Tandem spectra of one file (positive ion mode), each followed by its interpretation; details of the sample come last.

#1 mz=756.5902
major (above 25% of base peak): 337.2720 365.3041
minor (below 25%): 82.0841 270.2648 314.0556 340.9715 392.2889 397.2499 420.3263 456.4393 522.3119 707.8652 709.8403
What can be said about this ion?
The ion is C43H83NO7P+. Likely class: Glycerophospholipids.
Assigned peaks: 337.2720 = C21H37O3+; 365.3041 = C23H41O3+; 456.4393 = C28H58NO3+

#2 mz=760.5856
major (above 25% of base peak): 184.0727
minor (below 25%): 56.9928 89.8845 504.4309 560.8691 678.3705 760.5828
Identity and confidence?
Lipid: PC 34:1 (C42H82NO8P, [M+H]+).
Assigned peaks: 184.0727 = C5H15NO4P+; 760.5828 = C42H83NO8P+ precursor

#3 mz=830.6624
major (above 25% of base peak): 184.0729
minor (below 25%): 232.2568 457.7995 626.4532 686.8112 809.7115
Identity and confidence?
Lipid: PC 39:1 (C47H92NO8P, [M+H]+).
Assigned peaks: 184.0729 = C5H15NO4P+

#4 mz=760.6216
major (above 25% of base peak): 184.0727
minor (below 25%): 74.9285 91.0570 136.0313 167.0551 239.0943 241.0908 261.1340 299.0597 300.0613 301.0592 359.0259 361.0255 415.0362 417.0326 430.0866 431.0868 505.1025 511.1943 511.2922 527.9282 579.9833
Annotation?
ether phosphatidylcholine; PC O-35:1; C43H86NO7P; [M+H]+.
Assigned peaks: 184.0727 = C5H15NO4P+

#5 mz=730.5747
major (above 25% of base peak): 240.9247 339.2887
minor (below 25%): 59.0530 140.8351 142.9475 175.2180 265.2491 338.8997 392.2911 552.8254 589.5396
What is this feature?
The ion is C41H81NO7P+. Likely class: Glycerophospholipids.
Assigned peaks: 339.2887 = C21H39O3+; 392.2911 = C20H43NO4P+

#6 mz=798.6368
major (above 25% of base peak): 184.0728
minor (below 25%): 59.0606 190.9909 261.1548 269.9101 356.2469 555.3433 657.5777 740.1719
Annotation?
Level 3: PC O-38:3 | C46H88NO7P | [M+H]+. Sum composition; the individual chains are not resolved.
Assigned peaks: 184.0728 = C5H15NO4P+; 657.5777 = C43H77O4+

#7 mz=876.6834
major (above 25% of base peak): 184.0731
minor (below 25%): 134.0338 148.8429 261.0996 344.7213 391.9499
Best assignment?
Level 3: PC O-44:6 | C52H94NO7P | [M+H]+.
Assigned peaks: 184.0731 = C5H15NO4P+

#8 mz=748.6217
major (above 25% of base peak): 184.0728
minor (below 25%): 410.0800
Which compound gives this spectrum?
Level 3: PC O-34:0 | C42H86NO7P | [M+H]+. Sum composition; the individual chains are not resolved.
Assigned peaks: 184.0728 = C5H15NO4P+

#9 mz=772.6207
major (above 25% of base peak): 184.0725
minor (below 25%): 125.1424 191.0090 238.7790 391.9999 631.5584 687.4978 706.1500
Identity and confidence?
ether phosphatidylcholine; PC O-36:2; C44H86NO7P; [M+H]+.
Assigned peaks: 184.0725 = C5H15NO4P+; 191.0090 = C6H8O5P+

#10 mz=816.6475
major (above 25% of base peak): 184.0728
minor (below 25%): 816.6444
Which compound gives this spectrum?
C46H91NO8P+; most likely C46H90NO8P as [M+H]+. No structure assigned.
Assigned peaks: 184.0728 = C5H15NO4P+; 816.6444 = C46H91NO8P+ precursor

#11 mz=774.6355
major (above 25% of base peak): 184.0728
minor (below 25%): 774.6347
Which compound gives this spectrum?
Lipid PC O-36:1 (C44H88NO7P, [M+H]+); chains and positions are not fixed.
Assigned peaks: 184.0728 = C5H15NO4P+; 774.6347 = C44H89NO7P+ precursor

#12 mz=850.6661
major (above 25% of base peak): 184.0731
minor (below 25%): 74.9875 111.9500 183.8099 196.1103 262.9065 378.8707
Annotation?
Level 3: PC O-42:5 | C50H92NO7P | [M+H]+.
Assigned peaks: 184.0731 = C5H15NO4P+

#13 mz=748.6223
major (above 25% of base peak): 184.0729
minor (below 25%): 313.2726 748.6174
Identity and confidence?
Lipid PC O-34:0 (C42H86NO7P, [M+H]+); chains and positions are not fixed.
Assigned peaks: 184.0729 = C5H15NO4P+; 748.6174 = C42H87NO7P+ precursor

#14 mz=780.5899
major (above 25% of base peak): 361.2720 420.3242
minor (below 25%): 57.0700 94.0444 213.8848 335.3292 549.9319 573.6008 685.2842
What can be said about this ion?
The ion is C45H83NO7P+. Likely class: Glycerophospholipids.
Assigned peaks: 57.0700 = C4H9+; 335.3292 = C23H43O+; 361.2720 = C23H37O3+

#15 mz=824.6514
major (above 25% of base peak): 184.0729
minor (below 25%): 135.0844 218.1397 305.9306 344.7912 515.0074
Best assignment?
Level 3: PC O-40:4 | C48H90NO7P | [M+H]+.
Assigned peaks: 184.0729 = C5H15NO4P+

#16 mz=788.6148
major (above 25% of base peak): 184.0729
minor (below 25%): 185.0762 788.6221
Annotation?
Lipid: PC 36:1 (C44H86NO8P, [M+H]+).
Assigned peaks: 184.0729 = C5H15NO4P+; 788.6221 = C44H87NO8P+ precursor

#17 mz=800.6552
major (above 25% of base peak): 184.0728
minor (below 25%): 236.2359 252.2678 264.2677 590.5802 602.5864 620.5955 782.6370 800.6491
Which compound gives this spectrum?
ether phosphatidylcholine; PC O-38:2; C46H90NO7P; [M+H]+. Sum composition; the individual chains are not resolved.
Assigned peaks: 184.0728 = C5H15NO4P+; 264.2677 = C18H34N+; 602.5864 = C40H76NO2+; 620.5955 = C40H78NO3+; 800.6491 = C46H91NO7P+ precursor

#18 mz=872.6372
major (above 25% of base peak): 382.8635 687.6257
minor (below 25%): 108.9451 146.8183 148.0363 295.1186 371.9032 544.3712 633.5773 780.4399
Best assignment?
phosphatidylserine; PS 42:2; C48H90NO10P; [M+H]+.
Assigned peaks: 295.1186 = C18H17NO3+•; 633.5773 = C41H77O4+; 687.6257 = C45H83O4+

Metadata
Sample origin: Homo sapiens
Mass spectrometer: Thermo Q Exactive Orbitrap
Sample metadata: genotype: THEM6 overexpression; extract: butanol-methanol 1:1; material: prostate cancer cells; strain: CWR22res; condition: CWR22res_T6_OE; chromatography: Reversed phase; Acquity CSH C18 (100 x 2.1mm, 1.7um)
Data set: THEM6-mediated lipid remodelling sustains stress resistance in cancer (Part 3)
